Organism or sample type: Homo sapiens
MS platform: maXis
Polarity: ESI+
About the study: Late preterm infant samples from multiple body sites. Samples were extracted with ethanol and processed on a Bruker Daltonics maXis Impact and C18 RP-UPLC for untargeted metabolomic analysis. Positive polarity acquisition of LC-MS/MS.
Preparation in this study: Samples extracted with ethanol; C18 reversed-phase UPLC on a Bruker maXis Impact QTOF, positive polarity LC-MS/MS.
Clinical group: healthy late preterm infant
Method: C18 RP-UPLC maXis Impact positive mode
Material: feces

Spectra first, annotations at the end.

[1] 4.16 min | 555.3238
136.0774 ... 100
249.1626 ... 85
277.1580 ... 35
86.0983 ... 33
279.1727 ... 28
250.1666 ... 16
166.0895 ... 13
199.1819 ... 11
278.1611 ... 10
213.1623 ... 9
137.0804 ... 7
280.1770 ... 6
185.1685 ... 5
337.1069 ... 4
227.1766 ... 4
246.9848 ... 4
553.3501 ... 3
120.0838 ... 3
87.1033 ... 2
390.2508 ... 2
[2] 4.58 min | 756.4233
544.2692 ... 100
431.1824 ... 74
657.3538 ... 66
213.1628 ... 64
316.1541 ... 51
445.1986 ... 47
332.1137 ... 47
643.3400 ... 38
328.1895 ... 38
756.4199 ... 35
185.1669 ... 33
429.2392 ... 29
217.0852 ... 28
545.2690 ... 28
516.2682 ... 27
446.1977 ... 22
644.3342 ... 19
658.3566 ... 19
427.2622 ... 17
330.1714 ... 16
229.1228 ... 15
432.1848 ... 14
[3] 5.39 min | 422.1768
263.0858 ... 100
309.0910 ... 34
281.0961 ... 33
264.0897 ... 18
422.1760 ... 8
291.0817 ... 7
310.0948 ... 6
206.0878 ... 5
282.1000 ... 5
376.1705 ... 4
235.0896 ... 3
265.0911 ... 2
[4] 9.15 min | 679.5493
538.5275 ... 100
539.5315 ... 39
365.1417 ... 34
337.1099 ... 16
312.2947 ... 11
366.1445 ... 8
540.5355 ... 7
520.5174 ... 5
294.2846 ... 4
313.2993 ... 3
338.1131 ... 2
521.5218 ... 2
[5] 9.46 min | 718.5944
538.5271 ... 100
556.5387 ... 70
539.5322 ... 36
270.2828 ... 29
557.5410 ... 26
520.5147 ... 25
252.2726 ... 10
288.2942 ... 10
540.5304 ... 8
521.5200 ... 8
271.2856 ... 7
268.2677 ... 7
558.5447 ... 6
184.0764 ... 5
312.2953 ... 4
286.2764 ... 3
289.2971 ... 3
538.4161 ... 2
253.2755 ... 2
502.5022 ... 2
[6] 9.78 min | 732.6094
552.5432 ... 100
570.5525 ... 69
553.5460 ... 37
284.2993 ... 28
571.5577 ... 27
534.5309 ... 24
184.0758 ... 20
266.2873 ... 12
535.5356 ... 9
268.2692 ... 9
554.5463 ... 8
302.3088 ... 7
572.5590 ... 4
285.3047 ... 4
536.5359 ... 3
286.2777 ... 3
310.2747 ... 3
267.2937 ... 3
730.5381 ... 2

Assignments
1 (555.3238): C30H43N4O6+; most likely C30H42N4O6 as [M+H]+. No structure assigned.
Structure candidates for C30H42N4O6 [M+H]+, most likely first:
- CC(C)CC(NC(=O)C(N)Cc1ccc(O)cc1)C(=O)NC(CC(C)C)C(=O)NC(Cc1ccccc1)C(=O)O: 0.30
- CCC(C)C(NC(=O)C(N)Cc1ccc(O)cc1)C(=O)NC(CC(C)C)C(=O)NC(Cc1ccccc1)C(=O)O (in silico): 0.05
- not listed: 0.65
2 (756.4233): Unknown.
3 (422.1768): Peaks explained: 281.0961 C21H13O+, 263.0858 C21H11+. C23H24N3O5+; most likely C23H23N3O5 as [M+H]+. No structure assigned. Class: Harmala alkaloids.
Structure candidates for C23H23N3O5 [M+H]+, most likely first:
- CC(C)CC(NC(=O)c1cc2c([nH]c3ccccc32)c(-c2ccc(CO)o2)n1)C(=O)O (in silico): 0.11
- CCC(C)C(NC(=O)c1cc2c([nH]c3ccccc32)c(-c2ccc(CO)o2)n1)C(=O)O (in silico): 0.08
- not listed: 0.81
4 (679.5493): C36H76N2O7P+; most likely C36H75N2O7P as [M+H]+. No structure assigned. Class: Organic phosphoric acids and derivatives.
5 (718.5944): C40H80NO9+; most likely C40H79NO9 as [M+H]+. No structure assigned. Class: Sphingolipids.
6 (732.6094): C41H82NO9+; most likely C41H81NO9 as [M+H]+. No structure assigned. Class: Sphingolipids.
